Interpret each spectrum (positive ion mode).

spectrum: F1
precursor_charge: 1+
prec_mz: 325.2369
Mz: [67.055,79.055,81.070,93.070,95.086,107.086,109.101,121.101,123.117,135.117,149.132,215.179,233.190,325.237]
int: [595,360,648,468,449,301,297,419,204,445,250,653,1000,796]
The ion is C19H33O4+. RT = 524 s.
Peak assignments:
325.237 precursor
233.190 C16H25O+ (loss of C3H8O3)
215.179 C16H23+
149.132 C11H17+
135.117 C10H15+
123.117 C9H15+
121.101 C9H13+
109.101 C8H13+
107.086 C8H11+
95.086 C7H11+
93.070 C7H9+
81.070 C6H9+
79.055 C6H7+
67.055 C5H7+

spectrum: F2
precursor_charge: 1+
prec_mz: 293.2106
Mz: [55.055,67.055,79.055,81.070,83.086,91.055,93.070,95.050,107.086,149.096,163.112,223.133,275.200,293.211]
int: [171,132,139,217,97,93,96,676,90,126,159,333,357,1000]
The ion is C18H29O3+. RT = 520 s.
Peak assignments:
293.211 precursor
275.200 C18H27O2+ (loss of H2O)
223.133 C13H19O3+ (loss of C5H10)
163.112 C11H15O+
149.096 C10H13O+
107.086 C8H11+
95.050 C6H7O+
93.070 C7H9+
91.055 C7H7+
83.086 C6H11+
81.070 C6H9+
79.055 C6H7+
67.055 C5H7+
55.055 C4H7+

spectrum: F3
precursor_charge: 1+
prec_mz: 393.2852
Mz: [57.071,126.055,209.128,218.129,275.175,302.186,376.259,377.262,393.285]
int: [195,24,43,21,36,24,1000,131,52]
The ion is C21H37N4O3+. Likely class: Benzene and substituted derivatives. RT = 508 s.
Peak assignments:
393.285 precursor
376.259 C21H34N3O3+ (loss of NH3)
209.128 C11H17N2O2+
57.071 C4H9+

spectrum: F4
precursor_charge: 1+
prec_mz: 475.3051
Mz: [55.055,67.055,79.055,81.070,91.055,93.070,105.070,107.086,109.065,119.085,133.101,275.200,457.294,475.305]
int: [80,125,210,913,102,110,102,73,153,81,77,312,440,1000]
The ion is C28H43O6+. RT = 522 s.
Peak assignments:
475.305 precursor
457.294 C28H41O5+ (loss of H2O)
275.200 C18H27O2+
133.101 C10H13+
119.085 C9H11+
109.065 C7H9O+
107.086 C8H11+
105.070 C8H9+
93.070 C7H9+
91.055 C7H7+
81.070 C6H9+
79.055 C6H7+
67.055 C5H7+
55.055 C4H7+

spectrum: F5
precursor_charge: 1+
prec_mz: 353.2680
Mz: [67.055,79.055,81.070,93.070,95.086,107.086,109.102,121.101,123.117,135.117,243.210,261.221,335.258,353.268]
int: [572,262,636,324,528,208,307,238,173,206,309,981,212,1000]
The ion is C21H37O4+. Likely class: Fatty Acyls. RT = 537 s.
Peak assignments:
353.268 precursor
335.258 C21H35O3+ (loss of H2O)
261.221 C18H29O+ (loss of C3H8O3)
243.210 C18H27+
135.117 C10H15+
123.117 C9H15+
121.101 C9H13+
109.102 C8H13+
107.086 C8H11+
95.086 C7H11+
93.070 C7H9+
81.070 C6H9+
79.055 C6H7+
67.055 C5H7+

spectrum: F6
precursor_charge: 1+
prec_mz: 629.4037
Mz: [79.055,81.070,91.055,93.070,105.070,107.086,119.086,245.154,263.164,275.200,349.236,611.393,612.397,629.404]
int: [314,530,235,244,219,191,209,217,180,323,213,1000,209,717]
The ion is C37H57O8+. RT = 553 s.
Peak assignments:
629.404 precursor
611.393 C37H55O7+ (loss of H2O)
275.200 C18H27O2+
245.154 C16H21O2+
119.086 C9H11+
107.086 C8H11+
105.070 C8H9+
93.070 C7H9+
91.055 C7H7+
81.070 C6H9+
79.055 C6H7+

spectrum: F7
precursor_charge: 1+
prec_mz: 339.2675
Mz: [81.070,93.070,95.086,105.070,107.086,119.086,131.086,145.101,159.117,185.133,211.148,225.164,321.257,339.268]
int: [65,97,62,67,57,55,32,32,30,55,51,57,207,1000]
The ion is C24H35O+. RT = 517 s.
Peak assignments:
339.268 precursor
321.257 C24H33+ (loss of H2O)
225.164 C17H21+
211.148 C16H19+
185.133 C14H17+
159.117 C12H15+
145.101 C11H13+
131.086 C10H11+
119.086 C9H11+
107.086 C8H11+
105.070 C8H9+
95.086 C7H11+
93.070 C7H9+
81.070 C6H9+

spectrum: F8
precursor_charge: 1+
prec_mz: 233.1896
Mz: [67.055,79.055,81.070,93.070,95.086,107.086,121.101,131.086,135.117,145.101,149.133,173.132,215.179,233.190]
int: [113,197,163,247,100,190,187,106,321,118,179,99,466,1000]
The ion is C16H25O+. RT = 526 s.
Peak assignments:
233.190 precursor
215.179 C16H23+ (loss of H2O)
173.132 C13H17+ (loss of C3H8O)
149.133 C11H17+ (loss of C5H8O)
145.101 C11H13+ (loss of C5H12O)
135.117 C10H15+ (loss of C6H10O)
131.086 C10H11+
121.101 C9H13+
107.086 C8H11+
95.086 C7H11+
93.070 C7H9+
81.070 C6H9+
79.055 C6H7+
67.055 C5H7+

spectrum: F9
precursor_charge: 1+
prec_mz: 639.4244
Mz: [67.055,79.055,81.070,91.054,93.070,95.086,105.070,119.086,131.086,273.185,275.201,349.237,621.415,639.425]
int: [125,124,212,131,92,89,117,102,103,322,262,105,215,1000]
Tentative composition C39H59O7+. RT = 574 s.
Peak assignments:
639.425 precursor
621.415 C39H57O6+ (loss of H2O)
349.237 C21H33O4+
275.201 C18H27O2+
273.185 C18H25O2+
131.086 C10H11+
119.086 C9H11+
105.070 C8H9+
95.086 C7H11+
93.070 C7H9+
91.054 C7H7+
81.070 C6H9+
79.055 C6H7+
67.055 C5H7+

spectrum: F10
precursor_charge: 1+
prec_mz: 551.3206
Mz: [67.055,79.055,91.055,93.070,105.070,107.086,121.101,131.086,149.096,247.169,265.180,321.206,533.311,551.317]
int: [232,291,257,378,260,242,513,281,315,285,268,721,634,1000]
No annotation. RT = 485 s

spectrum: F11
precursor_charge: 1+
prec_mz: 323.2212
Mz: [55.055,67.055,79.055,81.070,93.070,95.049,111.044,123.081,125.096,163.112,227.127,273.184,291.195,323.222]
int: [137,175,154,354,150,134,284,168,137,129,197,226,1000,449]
The ion is C19H31O4+. RT = 574 s.
Peak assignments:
323.222 precursor
291.195 C18H27O3+ (loss of CH4O)
227.127 C12H19O4+ (loss of C7H12)
163.112 C11H15O+
125.096 C8H13O+
123.081 C8H11O+
111.044 C6H7O2+
95.049 C6H7O+
93.070 C7H9+
81.070 C6H9+
79.055 C6H7+
67.055 C5H7+
55.055 C4H7+

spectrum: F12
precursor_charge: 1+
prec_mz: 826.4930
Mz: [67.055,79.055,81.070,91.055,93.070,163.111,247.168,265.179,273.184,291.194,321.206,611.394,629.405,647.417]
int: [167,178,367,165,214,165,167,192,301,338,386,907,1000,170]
C43H72NO14+; most likely C43H68O14 as [M+NH4]+. No structure assigned. RT = 534 s.
Peak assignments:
647.417 C37H59O9+
629.405 C37H57O8+
321.206 C19H29O4+
273.184 C18H25O2+
163.111 C11H15O+
93.070 C7H9+
91.055 C7H7+
81.070 C6H9+
79.055 C6H7+
67.055 C5H7+

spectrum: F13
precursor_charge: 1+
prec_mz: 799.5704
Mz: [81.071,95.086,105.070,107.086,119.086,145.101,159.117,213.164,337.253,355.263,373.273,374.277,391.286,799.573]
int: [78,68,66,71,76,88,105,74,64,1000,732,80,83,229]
The ion is C48H79O9+. Another ion of the same compound would help confirm this. RT = 477 s.
Peak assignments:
799.573 precursor
391.286 C24H39O4+
373.273 C24H37O3+
355.263 C24H35O2+
337.253 C24H33O+
213.164 C16H21+
159.117 C12H15+
145.101 C11H13+
119.086 C9H11+
107.086 C8H11+
105.070 C8H9+
95.086 C7H11+
81.071 C6H9+

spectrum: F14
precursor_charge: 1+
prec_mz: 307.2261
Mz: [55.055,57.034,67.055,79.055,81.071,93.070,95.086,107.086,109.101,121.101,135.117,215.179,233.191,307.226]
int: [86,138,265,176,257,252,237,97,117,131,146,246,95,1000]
The ion is C19H31O3+. RT = 528 s.
Peak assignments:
307.226 precursor
233.191 C16H25O+ (loss of C3H6O2)
215.179 C16H23+ (loss of C3H8O3)
135.117 C10H15+
121.101 C9H13+
109.101 C8H13+
107.086 C8H11+
95.086 C7H11+
93.070 C7H9+
81.071 C6H9+
79.055 C6H7+
67.055 C5H7+
57.034 C3H5O+
55.055 C4H7+

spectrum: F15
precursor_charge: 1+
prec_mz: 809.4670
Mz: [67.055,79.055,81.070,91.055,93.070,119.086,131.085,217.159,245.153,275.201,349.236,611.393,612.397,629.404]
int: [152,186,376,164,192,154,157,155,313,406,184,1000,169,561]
The ion is C43H69O14+. RT = 555 s.
Peak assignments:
629.404 C37H57O8+
611.393 C37H55O7+
275.201 C18H27O2+
217.159 C15H21O+
131.085 C10H11+
119.086 C9H11+
93.070 C7H9+
91.055 C7H7+
81.070 C6H9+
79.055 C6H7+
67.055 C5H7+

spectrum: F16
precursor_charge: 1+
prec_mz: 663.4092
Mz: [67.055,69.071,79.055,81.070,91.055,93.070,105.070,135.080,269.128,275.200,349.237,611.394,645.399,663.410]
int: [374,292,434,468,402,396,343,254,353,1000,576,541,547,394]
The ion is C37H59O10+. RT = 564 s.
Peak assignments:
663.410 precursor
645.399 C37H57O9+ (loss of H2O)
275.200 C18H27O2+
135.080 C9H11O+
105.070 C8H9+
93.070 C7H9+
91.055 C7H7+
81.070 C6H9+
79.055 C6H7+
69.071 C5H9+
67.055 C5H7+

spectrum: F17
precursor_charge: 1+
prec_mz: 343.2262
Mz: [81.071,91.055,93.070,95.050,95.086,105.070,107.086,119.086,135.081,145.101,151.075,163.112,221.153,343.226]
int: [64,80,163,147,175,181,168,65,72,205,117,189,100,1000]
The ion is C22H31O3+. RT = 574 s.
Peak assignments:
343.226 precursor
163.112 C11H15O+
151.075 C9H11O2+
145.101 C11H13+
135.081 C9H11O+
119.086 C9H11+
107.086 C8H11+
105.070 C8H9+
95.086 C7H11+
95.050 C6H7O+
93.070 C7H9+
91.055 C7H7+
81.071 C6H9+

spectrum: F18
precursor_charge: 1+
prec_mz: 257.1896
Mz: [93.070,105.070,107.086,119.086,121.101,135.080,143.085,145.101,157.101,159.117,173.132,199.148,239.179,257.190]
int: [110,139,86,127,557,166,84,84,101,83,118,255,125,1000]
The ion is C18H25O+. RT = 500 s.
Peak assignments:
257.190 precursor
239.179 C18H23+ (loss of H2O)
199.148 C15H19+ (loss of C3H6O)
173.132 C13H17+ (loss of C5H8O)
159.117 C12H15+ (loss of C6H10O)
157.101 C12H13+
145.101 C11H13+
143.085 C11H11+
135.080 C9H11O+
121.101 C9H13+
119.086 C9H11+
107.086 C8H11+
105.070 C8H9+
93.070 C7H9+

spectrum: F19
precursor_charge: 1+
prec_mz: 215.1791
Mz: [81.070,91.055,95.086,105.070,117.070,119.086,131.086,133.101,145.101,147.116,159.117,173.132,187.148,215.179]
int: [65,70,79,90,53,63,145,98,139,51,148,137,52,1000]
The ion is C16H23+. RT = 528 s.
Peak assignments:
215.179 precursor
187.148 C14H19+ (loss of C2H4)
173.132 C13H17+ (loss of C3H6)
159.117 C12H15+ (loss of C4H8)
147.116 C11H15+ (loss of C5H8)
145.101 C11H13+ (loss of C5H10)
133.101 C10H13+ (loss of C6H10)
131.086 C10H11+ (loss of C6H12)
119.086 C9H11+ (loss of C7H12)
117.070 C9H9+ (loss of C7H14)
105.070 C8H9+
95.086 C7H11+
91.055 C7H7+
81.070 C6H9+

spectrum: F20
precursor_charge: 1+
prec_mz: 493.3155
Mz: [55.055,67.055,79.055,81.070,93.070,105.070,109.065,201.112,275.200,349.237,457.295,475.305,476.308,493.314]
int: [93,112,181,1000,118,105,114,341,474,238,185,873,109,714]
Unknown. RT = 524 s

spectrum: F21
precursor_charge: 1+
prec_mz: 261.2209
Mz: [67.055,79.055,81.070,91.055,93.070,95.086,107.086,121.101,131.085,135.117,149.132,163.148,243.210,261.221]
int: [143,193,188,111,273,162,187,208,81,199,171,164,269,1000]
The ion is C18H29O+. RT = 538 s.
Peak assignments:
261.221 precursor
243.210 C18H27+ (loss of H2O)
163.148 C12H19+ (loss of C6H10O)
149.132 C11H17+
135.117 C10H15+
131.085 C10H11+
121.101 C9H13+
107.086 C8H11+
95.086 C7H11+
93.070 C7H9+
91.055 C7H7+
81.070 C6H9+
79.055 C6H7+
67.055 C5H7+

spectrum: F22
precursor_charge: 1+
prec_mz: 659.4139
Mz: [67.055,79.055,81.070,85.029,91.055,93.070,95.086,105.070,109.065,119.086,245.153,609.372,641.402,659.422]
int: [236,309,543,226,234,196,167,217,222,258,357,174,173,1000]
No confident match or formula. RT = 541 s

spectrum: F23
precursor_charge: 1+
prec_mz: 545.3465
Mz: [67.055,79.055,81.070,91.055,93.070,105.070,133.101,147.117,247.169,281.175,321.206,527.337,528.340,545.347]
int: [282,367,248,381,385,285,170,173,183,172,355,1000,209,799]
The ion is C32H49O7+. RT = 570 s.
Peak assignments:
545.347 precursor
527.337 C32H47O6+ (loss of H2O)
321.206 C19H29O4+
281.175 C16H25O4+
247.169 C16H23O2+
147.117 C11H15+
133.101 C10H13+
105.070 C8H9+
93.070 C7H9+
91.055 C7H7+
81.070 C6H9+
79.055 C6H7+
67.055 C5H7+

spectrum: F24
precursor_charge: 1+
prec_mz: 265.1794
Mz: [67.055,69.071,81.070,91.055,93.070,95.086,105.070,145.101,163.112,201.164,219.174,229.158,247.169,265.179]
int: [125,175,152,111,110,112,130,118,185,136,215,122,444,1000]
The ion is C16H25O3+. RT = 496 s.
Peak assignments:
265.179 precursor
247.169 C16H23O2+ (loss of H2O)
229.158 C16H21O+ (loss of 2 H2O)
219.174 C15H23O+ (loss of CH2O2)
201.164 C15H21+ (loss of CH2O2 + H2O)
163.112 C11H15O+
145.101 C11H13+
105.070 C8H9+
95.086 C7H11+
93.070 C7H9+
91.055 C7H7+
81.070 C6H9+
69.071 C5H9+
67.055 C5H7+

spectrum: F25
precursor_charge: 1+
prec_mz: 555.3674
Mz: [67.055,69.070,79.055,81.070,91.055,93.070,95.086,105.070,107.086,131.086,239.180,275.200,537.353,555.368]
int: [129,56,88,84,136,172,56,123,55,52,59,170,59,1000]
The ion is C34H51O6+. RT = 568 s.
Peak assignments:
555.368 precursor
275.200 C18H27O2+
239.180 C18H23+
131.086 C10H11+
107.086 C8H11+
105.070 C8H9+
95.086 C7H11+
93.070 C7H9+
91.055 C7H7+
81.070 C6H9+
79.055 C6H7+
69.070 C5H9+
67.055 C5H7+

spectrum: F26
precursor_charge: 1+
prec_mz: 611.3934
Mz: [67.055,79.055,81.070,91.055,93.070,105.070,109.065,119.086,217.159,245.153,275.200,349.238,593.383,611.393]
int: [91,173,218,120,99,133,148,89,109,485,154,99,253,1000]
Tentative composition C37H55O7+. RT = 553 s.
Peak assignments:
611.393 precursor
593.383 C37H53O6+ (loss of H2O)
349.238 C21H33O4+
275.200 C18H27O2+
245.153 C16H21O2+
217.159 C15H21O+
119.086 C9H11+
109.065 C7H9O+
105.070 C8H9+
93.070 C7H9+
91.055 C7H7+
81.070 C6H9+
79.055 C6H7+
67.055 C5H7+

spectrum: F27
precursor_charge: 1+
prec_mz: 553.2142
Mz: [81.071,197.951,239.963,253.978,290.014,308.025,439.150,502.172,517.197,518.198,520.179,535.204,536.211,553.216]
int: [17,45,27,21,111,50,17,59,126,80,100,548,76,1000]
Unknown. RT = 517 s

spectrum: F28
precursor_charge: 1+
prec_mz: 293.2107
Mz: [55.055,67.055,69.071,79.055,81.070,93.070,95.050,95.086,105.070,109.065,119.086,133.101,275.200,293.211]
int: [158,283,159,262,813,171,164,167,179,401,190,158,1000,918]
The ion is C18H29O3+. RT = 545 s.
Peak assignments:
293.211 precursor
275.200 C18H27O2+ (loss of H2O)
133.101 C10H13+
119.086 C9H11+
109.065 C7H9O+
105.070 C8H9+
95.086 C7H11+
95.050 C6H7O+
93.070 C7H9+
81.070 C6H9+
79.055 C6H7+
69.071 C5H9+
67.055 C5H7+
55.055 C4H7+

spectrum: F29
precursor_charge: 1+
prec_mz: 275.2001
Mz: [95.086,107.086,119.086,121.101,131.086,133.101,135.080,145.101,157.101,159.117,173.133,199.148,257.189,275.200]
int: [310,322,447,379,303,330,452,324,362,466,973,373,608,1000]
The ion is C18H27O2+. RT = 502 s.
Peak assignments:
275.200 precursor
199.148 C15H19+ (loss of C3H8O2)
173.133 C13H17+
159.117 C12H15+
157.101 C12H13+
145.101 C11H13+
135.080 C9H11O+
133.101 C10H13+
131.086 C10H11+
121.101 C9H13+
119.086 C9H11+
107.086 C8H11+
95.086 C7H11+

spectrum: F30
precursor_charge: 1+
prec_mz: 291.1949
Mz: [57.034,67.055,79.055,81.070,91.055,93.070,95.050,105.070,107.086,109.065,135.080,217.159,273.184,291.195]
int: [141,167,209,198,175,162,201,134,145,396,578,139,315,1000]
The ion is C18H27O3+. RT = 485 s.
Peak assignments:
291.195 precursor
217.159 C15H21O+ (loss of C3H6O2)
135.080 C9H11O+
109.065 C7H9O+
107.086 C8H11+
105.070 C8H9+
95.050 C6H7O+
93.070 C7H9+
91.055 C7H7+
81.070 C6H9+
79.055 C6H7+
67.055 C5H7+
57.034 C3H5O+

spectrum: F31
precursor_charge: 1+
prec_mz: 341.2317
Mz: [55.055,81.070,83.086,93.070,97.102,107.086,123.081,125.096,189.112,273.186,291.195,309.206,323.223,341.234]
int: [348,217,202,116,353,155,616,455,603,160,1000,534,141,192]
The ion is C19H33O5+. RT = 487 s.
Peak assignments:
341.234 precursor
323.223 C19H31O4+ (loss of H2O)
309.206 C18H29O4+ (loss of CH4O)
291.195 C18H27O3+ (loss of CH6O2)
273.186 C18H25O2+ (loss of CH8O3)
189.112 C9H17O4+
125.096 C8H13O+
123.081 C8H11O+
107.086 C8H11+
97.102 C7H13+
93.070 C7H9+
83.086 C6H11+
81.070 C6H9+
55.055 C4H7+

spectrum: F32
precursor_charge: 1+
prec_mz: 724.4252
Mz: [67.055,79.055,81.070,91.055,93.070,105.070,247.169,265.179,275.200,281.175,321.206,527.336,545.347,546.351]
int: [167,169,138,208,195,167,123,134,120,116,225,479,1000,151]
C38H62NO12+; most likely C38H58O12 as [M+NH4]+. No structure assigned. RT = 572 s.
Peak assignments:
545.347 C32H49O7+
527.336 C32H47O6+
321.206 C19H29O4+
281.175 C16H25O4+
275.200 C18H27O2+
265.179 C16H25O3+
247.169 C16H23O2+
105.070 C8H9+
93.070 C7H9+
91.055 C7H7+
81.070 C6H9+
79.055 C6H7+
67.055 C5H7+

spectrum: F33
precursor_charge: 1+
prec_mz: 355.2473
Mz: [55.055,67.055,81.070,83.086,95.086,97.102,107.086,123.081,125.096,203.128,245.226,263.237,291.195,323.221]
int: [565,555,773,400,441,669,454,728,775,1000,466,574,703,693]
C20H35O5+; most likely C20H34O5 as [M+H]+. No structure assigned. RT = 574 s.
Peak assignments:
323.221 C19H31O4+ (loss of CH4O)
291.195 C18H27O3+ (loss of C2H8O2)
263.237 C18H31O+ (loss of C2H4O4)
245.226 C18H29+
203.128 C10H19O4+
125.096 C8H13O+
123.081 C8H11O+
107.086 C8H11+
97.102 C7H13+
95.086 C7H11+
83.086 C6H11+
81.070 C6H9+
67.055 C5H7+
55.055 C4H7+

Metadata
Run type: pooled QC
Project: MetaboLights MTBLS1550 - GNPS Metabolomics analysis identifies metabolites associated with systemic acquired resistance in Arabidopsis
Keywords: GNPS Metabolomics MetaboLights
